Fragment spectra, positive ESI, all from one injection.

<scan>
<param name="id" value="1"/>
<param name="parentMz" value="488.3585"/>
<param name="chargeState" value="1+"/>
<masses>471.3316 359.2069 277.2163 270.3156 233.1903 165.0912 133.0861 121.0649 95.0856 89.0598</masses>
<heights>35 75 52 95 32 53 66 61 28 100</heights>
<assignment>"C26H47O7+" "C18H31O7+" "" "C18H40N+" "C16H25O+" "C10H13O2+" "" "C8H9O+" "C7H11+" ""</assignment>
</scan>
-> Composition C26H50NO7+; not identified further. Likely class: Benzene and substituted derivatives. RT 10.4 min.

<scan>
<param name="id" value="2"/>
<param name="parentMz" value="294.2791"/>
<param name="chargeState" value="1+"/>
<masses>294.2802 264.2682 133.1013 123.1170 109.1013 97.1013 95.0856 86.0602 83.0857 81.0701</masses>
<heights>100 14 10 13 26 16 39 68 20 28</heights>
<assignment>"precursor" "C18H34N+" "C10H13+" "C9H15+" "C8H13+" "C7H13+" "C7H11+" "C4H8NO+" "C6H11+" "C6H9+"</assignment>
</scan>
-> Composition C19H36NO+; not identified further. RT 9.8 min.

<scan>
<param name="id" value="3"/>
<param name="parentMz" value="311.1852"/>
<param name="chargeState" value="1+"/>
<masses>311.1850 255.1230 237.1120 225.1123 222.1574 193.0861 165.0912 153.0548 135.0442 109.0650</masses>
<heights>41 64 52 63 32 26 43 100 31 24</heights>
<assignment>"precursor" "C13H19O5+" "C13H17O4+" "C12H17O4+" "" "C11H13O3+" "C10H13O2+" "C8H9O3+" "C8H7O2+" "C7H9O+"</assignment>
</scan>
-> Composition C17H27O5+; not identified further. RT 8.7 min.

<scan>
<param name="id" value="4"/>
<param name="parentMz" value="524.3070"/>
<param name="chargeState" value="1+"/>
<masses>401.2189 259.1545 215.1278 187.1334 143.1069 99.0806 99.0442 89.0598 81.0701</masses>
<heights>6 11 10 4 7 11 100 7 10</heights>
<assignment>"" "C13H23O5+" "C11H19O4+" "C10H19O3+" "C8H15O2+" "C6H11O+" "C5H7O2+" "C4H9O2+" "C6H9+"</assignment>
</scan>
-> Ion C24H46NO11+, likely [M+NH4]+ of C24H42O11; structure open. RT 8.2 min.

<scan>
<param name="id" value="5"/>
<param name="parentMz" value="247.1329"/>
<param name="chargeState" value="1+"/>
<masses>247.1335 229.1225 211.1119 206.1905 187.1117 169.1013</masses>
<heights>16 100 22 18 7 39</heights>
<assignment>"precursor" "C15H17O2+" "C15H15O+" "" "C13H15O+" "C13H13+"</assignment>
</scan>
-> Ion C15H19O3+, likely [M+H]+ of C15H18O3; structure open. RT 8.4 min.
Chance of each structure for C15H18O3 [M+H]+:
Irofulven, CC1=C(CO)C2=C(C)C3(CC3)C(C)(O)C(=O)C2=C1: 0.47
8-Epi-Xanthatine, C=C1C(=O)OC2CC(C)C(C=CC(C)=O)=CCC12: 0.07
not listed: 0.46

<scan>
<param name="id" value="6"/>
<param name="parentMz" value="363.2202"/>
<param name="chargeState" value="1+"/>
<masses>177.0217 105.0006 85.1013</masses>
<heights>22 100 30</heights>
<assignment>"C6H9O4S+" "C3H5O2S+" "C6H13+"</assignment>
</scan>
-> Ion C18H35O5S+, likely [M+H]+ of C18H34O5S; structure open. Likely class: Carboxylic acids and derivatives. RT 10.4 min.
Chance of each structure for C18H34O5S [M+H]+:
CCCCCCCCCCCCOC(=O)CCS(=O)CCC(=O)O (in silico): 0.12
not listed: 0.88

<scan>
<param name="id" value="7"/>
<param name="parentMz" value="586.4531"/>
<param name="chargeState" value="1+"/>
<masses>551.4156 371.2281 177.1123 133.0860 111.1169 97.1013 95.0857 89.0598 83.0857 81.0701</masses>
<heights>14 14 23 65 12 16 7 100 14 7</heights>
<assignment>"C29H59O9+" "C16H35O9+" "C8H17O4+" "C6H13O3+" "C8H15+" "C7H13+" "C7H11+" "C4H9O2+" "C6H11+" "C6H9+"</assignment>
</scan>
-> Ion C29H64NO10+, likely [M+NH4]+ of C29H60O10; structure open. RT 9.5 min.

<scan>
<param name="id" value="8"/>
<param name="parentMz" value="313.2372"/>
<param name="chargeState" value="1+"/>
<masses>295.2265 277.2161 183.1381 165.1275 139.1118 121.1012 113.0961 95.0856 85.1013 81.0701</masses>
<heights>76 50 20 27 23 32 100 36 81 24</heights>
<assignment>"C18H31O3+" "C18H29O2+" "C11H19O2+" "C11H17O+" "C9H15O+" "C9H13+" "C7H13O+" "C7H11+" "C6H13+" "C6H9+"</assignment>
</scan>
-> Composition C18H33O4+; not identified further. RT 8.2 min.

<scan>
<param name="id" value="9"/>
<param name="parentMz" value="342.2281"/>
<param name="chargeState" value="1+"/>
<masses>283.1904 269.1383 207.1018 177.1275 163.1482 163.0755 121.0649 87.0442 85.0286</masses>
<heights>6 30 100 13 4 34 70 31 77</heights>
<assignment>"C16H27O4+" "C14H21O5+" "" "C12H17O+" "C12H19+" "C10H11O2+" "C8H9O+" "C4H7O2+" "C4H5O2+"</assignment>
</scan>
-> Lipid: CAR 11:2;O (C18H31NO5, [M+H]+). The places of the oxygens and of any double bond are not determined. RT 8.7 min.

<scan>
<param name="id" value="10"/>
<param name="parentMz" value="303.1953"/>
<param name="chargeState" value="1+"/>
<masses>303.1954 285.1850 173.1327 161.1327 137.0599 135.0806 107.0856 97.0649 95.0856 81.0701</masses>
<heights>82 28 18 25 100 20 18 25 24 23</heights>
<assignment>"precursor" "C19H25O2+" "C13H17+" "C12H17+" "C8H9O2+" "C9H11O+" "C8H11+" "C6H9O+" "C7H11+" "C6H9+"</assignment>
</scan>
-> Composition C19H27O3+; not identified further. Likely class: Steroids and steroid derivatives. RT 10.2 min.

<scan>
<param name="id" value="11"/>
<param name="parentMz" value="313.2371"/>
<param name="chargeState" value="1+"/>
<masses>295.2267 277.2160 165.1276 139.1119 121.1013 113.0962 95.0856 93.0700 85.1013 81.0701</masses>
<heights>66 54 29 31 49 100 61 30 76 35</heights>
<assignment>"C18H31O3+" "C18H29O2+" "C11H17O+" "C9H15O+" "C9H13+" "C7H13O+" "C7H11+" "C7H9+" "C6H13+" "C6H9+"</assignment>
</scan>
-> Composition C18H33O4+; not identified further. RT 9.0 min.

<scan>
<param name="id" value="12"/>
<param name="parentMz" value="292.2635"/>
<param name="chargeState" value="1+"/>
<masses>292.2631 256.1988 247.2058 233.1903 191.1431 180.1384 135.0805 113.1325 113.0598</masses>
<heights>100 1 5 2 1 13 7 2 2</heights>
<assignment>"precursor" "" "C17H27O+" "C16H25O+" "C13H19O+" "C11H18NO+" "C9H11O+" "C8H17+" ""</assignment>
</scan>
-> Ion C19H34NO+, likely [M+H]+ of C19H33NO; structure open. Likely class: Benzene and substituted derivatives. RT 8.7 min.

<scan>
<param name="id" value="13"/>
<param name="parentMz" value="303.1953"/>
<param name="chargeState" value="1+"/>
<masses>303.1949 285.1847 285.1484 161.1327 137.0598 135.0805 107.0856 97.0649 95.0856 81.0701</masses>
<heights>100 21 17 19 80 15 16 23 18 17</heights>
<assignment>"precursor" "C19H25O2+" "" "C12H17+" "C8H9O2+" "C9H11O+" "C8H11+" "C6H9O+" "C7H11+" "C6H9+"</assignment>
</scan>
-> Composition C19H27O3+; not identified further. Likely class: Steroids and steroid derivatives. RT 9.5 min.

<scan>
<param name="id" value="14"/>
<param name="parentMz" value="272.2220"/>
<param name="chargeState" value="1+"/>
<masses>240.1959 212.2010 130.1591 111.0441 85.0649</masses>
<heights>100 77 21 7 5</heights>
<assignment>"C14H26NO2+" "C13H26NO+" "C8H20N+" "C6H7O2+" "C5H9O+"</assignment>
</scan>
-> Composition C15H30NO3+; not identified further. Likely class: Fatty Acyls. RT 9.7 min.

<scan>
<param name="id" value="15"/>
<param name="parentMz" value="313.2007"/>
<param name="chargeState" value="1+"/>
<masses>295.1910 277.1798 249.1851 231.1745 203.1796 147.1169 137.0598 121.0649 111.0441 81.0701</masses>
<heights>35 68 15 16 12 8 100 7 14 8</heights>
<assignment>"C17H27O4+" "C17H25O3+" "C16H25O2+" "C16H23O+" "C15H23+" "C11H15+" "C8H9O2+" "C8H9O+" "C6H7O2+" "C6H9+"</assignment>
</scan>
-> Composition C17H29O5+; not identified further. RT 8.9 min.

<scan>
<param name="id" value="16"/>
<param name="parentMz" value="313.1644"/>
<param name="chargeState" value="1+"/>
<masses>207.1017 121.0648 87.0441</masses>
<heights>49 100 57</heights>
<assignment>"C12H15O3+" "C8H9O+" "C4H7O2+"</assignment>
</scan>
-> Ion formula probably C16H25O6+. RT 8.8 min.

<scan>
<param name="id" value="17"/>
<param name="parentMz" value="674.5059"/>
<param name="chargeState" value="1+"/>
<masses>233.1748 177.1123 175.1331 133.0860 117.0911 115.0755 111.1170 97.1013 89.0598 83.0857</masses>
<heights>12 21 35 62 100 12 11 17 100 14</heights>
<assignment>"C12H25O4+" "C8H17O4+" "C9H19O3+" "C6H13O3+" "C6H13O2+" "C6H11O2+" "C8H15+" "C7H13+" "C4H9O2+" "C6H11+"</assignment>
</scan>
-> Ion C33H72NO12+, likely [M+NH4]+ of C33H68O12; structure open. Likely class: Organooxygen compounds. RT 9.5 min.
Chance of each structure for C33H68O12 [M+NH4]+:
CCCCCCCCOCC(C)OCC(C)OCC(C)OCCOCCOCCOCCOCCOCCOCCOCCO (in silico): 0.15
not listed: 0.85

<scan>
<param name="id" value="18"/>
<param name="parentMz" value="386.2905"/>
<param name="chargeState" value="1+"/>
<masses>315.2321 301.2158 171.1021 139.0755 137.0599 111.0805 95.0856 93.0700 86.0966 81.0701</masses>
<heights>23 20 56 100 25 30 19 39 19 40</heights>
<assignment>"C21H31O2+" "C20H29O2+" "C9H15O3+" "C8H11O2+" "C8H9O2+" "C7H11O+" "C7H11+" "C7H9+" "" "C6H9+"</assignment>
</scan>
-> Composition C21H40NO5+; not identified further. RT 9.6 min.

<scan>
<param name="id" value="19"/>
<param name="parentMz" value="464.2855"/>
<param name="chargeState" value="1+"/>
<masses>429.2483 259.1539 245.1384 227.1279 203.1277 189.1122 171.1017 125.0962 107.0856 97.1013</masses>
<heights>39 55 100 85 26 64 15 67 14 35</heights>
<assignment>"C22H37O8+" "C13H23O5+" "C12H21O5+" "C12H19O4+" "C10H19O4+" "C9H17O4+" "C9H15O3+" "C8H13O+" "C8H11+" "C7H13+"</assignment>
</scan>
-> Ion C22H42NO9+, likely [M+NH4]+ of C22H38O9; structure open. RT 9.2 min.
Chance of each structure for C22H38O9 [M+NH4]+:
COC(=O)CCCCCCCC(=O)OCC(O)COC(=O)CCCCCCCC(=O)O (in silico): 0.05
COC(=O)CCCCCCCC(=O)OC(CO)COC(=O)CCCCCCCC(=O)O (in silico): 0.04
COC(=O)CCCCCCCC(=O)OCC(CO)OC(=O)CCCCCCCC(=O)O (in silico): 0.04
not listed: 0.87

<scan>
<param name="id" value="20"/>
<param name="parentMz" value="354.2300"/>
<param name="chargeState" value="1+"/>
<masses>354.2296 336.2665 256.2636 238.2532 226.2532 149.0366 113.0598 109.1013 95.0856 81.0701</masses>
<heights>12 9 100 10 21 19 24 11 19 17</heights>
<assignment>"precursor" "" "C16H34NO+" "" "C15H32N+" "" "C6H9O2+" "C8H13+" "C7H11+" "C6H9+"</assignment>
</scan>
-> Ion C16H36NO5S+, likely [M+H]+ of C16H35NO5S; structure open. RT 9.7 min.

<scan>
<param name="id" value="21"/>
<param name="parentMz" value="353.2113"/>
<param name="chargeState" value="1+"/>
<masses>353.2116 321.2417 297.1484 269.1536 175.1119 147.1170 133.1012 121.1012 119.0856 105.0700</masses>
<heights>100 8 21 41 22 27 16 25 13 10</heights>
<assignment>"precursor" "" "C19H21O3+" "C18H21O2+" "C12H15O+" "C11H15+" "C10H13+" "C9H13+" "C9H11+" "C8H9+"</assignment>
</scan>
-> Composition C23H29O3+; not identified further. RT 8.4 min.

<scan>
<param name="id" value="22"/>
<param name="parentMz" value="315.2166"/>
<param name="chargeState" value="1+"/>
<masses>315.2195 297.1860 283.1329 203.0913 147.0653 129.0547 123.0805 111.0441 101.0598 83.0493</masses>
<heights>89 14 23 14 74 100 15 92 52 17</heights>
<assignment>"precursor" "" "" "C9H15O5+" "C6H11O4+" "C6H9O3+" "C8H11O+" "C6H7O2+" "C5H9O2+" "C5H7O+"</assignment>
</scan>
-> Composition C17H31O5+; not identified further. RT 9.7 min.

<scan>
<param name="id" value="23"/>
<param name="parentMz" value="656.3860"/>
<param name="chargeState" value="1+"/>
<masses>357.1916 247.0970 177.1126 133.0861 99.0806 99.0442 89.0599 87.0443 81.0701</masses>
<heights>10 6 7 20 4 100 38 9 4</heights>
<assignment>"C18H29O7+" "C14H15O4+" "C8H17O4+" "C6H13O3+" "C6H11O+" "C5H7O2+" "C4H9O2+" "C4H7O2+" "C6H9+"</assignment>
</scan>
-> Ion C30H58NO14+, likely [M+NH4]+ of C30H54O14; structure open. Likely class: Carboxylic acids and derivatives. RT 8.5 min.

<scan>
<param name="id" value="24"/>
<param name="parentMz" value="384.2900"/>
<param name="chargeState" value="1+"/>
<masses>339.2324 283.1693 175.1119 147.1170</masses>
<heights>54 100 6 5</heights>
<assignment>"C23H31O2+" "C19H23O2+" "C12H15O+" "C11H15+"</assignment>
</scan>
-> Composition C25H38NO2+; not identified further. Likely class: Benzene and substituted derivatives. RT 9.4 min.

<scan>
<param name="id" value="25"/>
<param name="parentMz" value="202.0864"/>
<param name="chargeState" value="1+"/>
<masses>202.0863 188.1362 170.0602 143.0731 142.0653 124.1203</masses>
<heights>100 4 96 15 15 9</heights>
<assignment>"precursor" "" "C11H8NO+" "C10H9N+•" "C10H8N+" ""</assignment>
</scan>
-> Composition C12H12NO2+; not identified further. RT 8.4 min.

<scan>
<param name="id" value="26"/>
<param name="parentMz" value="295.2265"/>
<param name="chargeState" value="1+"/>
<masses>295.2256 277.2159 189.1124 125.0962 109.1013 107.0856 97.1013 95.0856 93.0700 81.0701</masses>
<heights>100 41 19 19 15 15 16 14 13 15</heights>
<assignment>"precursor" "C18H29O2+" "" "C8H13O+" "C8H13+" "C8H11+" "C7H13+" "C7H11+" "C7H9+" "C6H9+"</assignment>
</scan>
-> Composition C18H31O3+; not identified further. RT 9.6 min.

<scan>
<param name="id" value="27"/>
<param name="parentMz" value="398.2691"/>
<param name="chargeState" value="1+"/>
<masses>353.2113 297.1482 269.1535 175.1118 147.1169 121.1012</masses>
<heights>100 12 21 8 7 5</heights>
<assignment>"C23H29O3+" "C19H21O3+" "C18H21O2+" "C12H15O+" "C11H15+" "C9H13+"</assignment>
</scan>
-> Composition C25H36NO3+; not identified further. RT 8.5 min.

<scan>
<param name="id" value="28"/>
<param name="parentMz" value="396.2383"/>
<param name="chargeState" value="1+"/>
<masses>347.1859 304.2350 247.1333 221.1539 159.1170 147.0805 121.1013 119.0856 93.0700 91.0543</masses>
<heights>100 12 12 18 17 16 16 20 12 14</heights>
<assignment>"C20H27O5+" "" "C15H19O3+" "C14H21O2+" "C12H15+" "C10H11O+" "C9H13+" "C9H11+" "C7H9+" "C7H7+"</assignment>
</scan>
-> Ion C21H34NO6+, likely [M+NH4]+ of C21H30O6; structure open. RT 8.6 min.

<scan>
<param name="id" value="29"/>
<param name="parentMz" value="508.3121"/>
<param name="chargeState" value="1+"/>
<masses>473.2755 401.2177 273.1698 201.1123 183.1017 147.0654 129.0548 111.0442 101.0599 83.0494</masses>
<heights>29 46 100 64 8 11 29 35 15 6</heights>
<assignment>"C24H41O9+" "" "C14H25O5+" "C10H17O4+" "C10H15O3+" "C6H11O4+" "C6H9O3+" "C6H7O2+" "C5H9O2+" "C5H7O+"</assignment>
</scan>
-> Ion C24H46NO10+, likely [M+NH4]+ of C24H42O10; structure open. RT 8.7 min.
Chance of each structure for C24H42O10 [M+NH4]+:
O=C(CCCCC(=O)OCCCCOC(=O)CCCCC(=O)OCCCCO)OCCCCO: 0.40
not listed: 0.60

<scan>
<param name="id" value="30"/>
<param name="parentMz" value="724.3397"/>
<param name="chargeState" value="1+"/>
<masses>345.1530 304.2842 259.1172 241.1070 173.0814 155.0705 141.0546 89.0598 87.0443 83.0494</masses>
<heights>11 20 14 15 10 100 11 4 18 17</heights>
<assignment>"" "C17H38NO3+" "C12H19O6+" "C12H17O5+" "C8H13O4+" "C8H11O3+" "C7H9O3+" "C4H9O2+" "C4H7O2+" "C5H7O+"</assignment>
</scan>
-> Ion C32H54NO17+, likely [M+NH4]+ of C32H50O17; structure open. Likely class: Carboxylic acids and derivatives. RT 9.4 min.
Chance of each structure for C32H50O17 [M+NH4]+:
CC(O)CC(=O)OC(C)CC(=O)OC(C)CC(=O)OC(C)CC(=O)OC(C)CC(=O)OC(C)CC(=O)OC(C)CC(=O)OC(C)CC(=O)O (in silico): 0.24
not listed: 0.76

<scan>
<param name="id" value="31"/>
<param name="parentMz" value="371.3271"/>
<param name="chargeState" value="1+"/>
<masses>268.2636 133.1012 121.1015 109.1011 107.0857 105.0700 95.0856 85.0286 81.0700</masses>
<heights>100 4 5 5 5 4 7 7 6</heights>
<assignment>"C17H34NO+" "C10H13+" "C9H13+" "C8H13+" "C8H11+" "C8H9+" "C7H11+" "C4H5O2+" "C6H9+"</assignment>
</scan>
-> Composition C21H43N2O3+; not identified further. RT 9.6 min.

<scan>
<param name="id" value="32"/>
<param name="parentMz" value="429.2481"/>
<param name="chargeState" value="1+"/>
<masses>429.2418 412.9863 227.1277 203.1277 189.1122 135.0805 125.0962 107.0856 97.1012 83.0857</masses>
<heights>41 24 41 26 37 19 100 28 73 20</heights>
<assignment>"" "" "C12H19O4+" "C10H19O4+" "C9H17O4+" "C9H11O+" "C8H13O+" "C8H11+" "C7H13+" "C6H11+"</assignment>
</scan>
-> Composition C22H37O8+; not identified further. RT 9.3 min.

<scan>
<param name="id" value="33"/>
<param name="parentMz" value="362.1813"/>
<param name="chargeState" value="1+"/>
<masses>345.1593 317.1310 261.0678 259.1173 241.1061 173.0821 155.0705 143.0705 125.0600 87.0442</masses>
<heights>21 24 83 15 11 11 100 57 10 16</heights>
<assignment>"" "" "" "C12H19O6+" "" "" "C8H11O3+" "C7H11O3+" "C7H9O2+" "C4H7O2+"</assignment>
</scan>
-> Ion C16H28NO8+, likely [M+NH4]+ of C16H24O8; structure open. RT 8.1 min.
Chance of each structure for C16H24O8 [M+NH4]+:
CC1CC(=O)OC(C)CC(=O)OC(C)CC(=O)OC(C)CC(=O)O1: 0.53
not listed: 0.47

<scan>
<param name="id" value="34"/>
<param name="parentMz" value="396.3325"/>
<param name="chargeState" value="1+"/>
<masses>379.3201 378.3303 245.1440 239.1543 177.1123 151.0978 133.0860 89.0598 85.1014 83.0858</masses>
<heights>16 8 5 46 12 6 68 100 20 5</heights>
<assignment>"" "" "" "" "C8H17O4+" "" "C6H13O3+" "C4H9O2+" "C6H13+" "C6H11+"</assignment>
</scan>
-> Ion C20H46NO6+, likely [M+NH4]+ of C20H42O6; structure open. Likely class: Organooxygen compounds. RT 10.3 min.
Chance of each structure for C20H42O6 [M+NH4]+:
2-[2-[2-[2-(2-decoxyethoxy)ethoxy]ethoxy]ethoxy]ethanol, CCCCCCCCCCOCCOCCOCCOCCOCCO: 0.52
CCCCC(C)CCCCOCCOCCOCCOCCOCCO: 0.06
CCCCCCC(C)CCOCCOCCOCCOCCOCCO: 0.05
CC(C)CCCCCCCOCCOCCOCCOCCOCCO: 0.04
CCCCCC(C)CCCOCCOCCOCCOCCOCCO: 0.04
not listed: 0.29

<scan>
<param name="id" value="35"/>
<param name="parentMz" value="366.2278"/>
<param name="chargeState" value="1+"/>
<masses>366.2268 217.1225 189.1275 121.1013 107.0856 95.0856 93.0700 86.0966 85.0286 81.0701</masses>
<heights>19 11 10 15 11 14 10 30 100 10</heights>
<assignment>"precursor" "C14H17O2+" "C13H17O+" "C9H13+" "C8H11+" "C7H11+" "C7H9+" "C5H12N+" "C4H5O2+" "C6H9+"</assignment>
</scan>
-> Composition C20H32NO5+; not identified further. RT 8.7 min.

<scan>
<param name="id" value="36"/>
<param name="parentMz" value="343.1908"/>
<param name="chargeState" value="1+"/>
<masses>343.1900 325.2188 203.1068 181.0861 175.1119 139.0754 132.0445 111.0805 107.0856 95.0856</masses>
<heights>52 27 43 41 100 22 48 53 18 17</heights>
<assignment>"precursor" "" "C13H15O2+" "C10H13O3+" "C12H15O+" "C8H11O2+" "" "C7H11O+" "C8H11+" "C7H11+"</assignment>
</scan>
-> Composition C21H27O4+; not identified further. RT 9.5 min.

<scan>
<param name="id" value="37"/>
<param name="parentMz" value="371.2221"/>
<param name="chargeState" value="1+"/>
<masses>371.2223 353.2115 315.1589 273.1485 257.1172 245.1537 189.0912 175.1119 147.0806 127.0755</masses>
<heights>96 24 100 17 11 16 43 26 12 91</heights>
<assignment>"precursor" "C23H29O3+" "C19H23O4+" "C17H21O3+" "C16H17O3+" "C16H21O2+" "C12H13O2+" "C12H15O+" "C10H11O+" "C7H11O2+"</assignment>
</scan>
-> Composition C23H31O4+; not identified further. RT 9.8 min.

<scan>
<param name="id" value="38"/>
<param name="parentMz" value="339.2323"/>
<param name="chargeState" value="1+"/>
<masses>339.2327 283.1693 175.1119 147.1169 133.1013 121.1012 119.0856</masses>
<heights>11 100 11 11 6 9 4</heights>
<assignment>"precursor" "C19H23O2+" "C12H15O+" "C11H15+" "C10H13+" "C9H13+" "C9H11+"</assignment>
</scan>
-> Composition C23H31O2+; not identified further. RT 9.4 min.

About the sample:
Source given for the study: environmental samples
Acquired on: Q Exactive
Sample: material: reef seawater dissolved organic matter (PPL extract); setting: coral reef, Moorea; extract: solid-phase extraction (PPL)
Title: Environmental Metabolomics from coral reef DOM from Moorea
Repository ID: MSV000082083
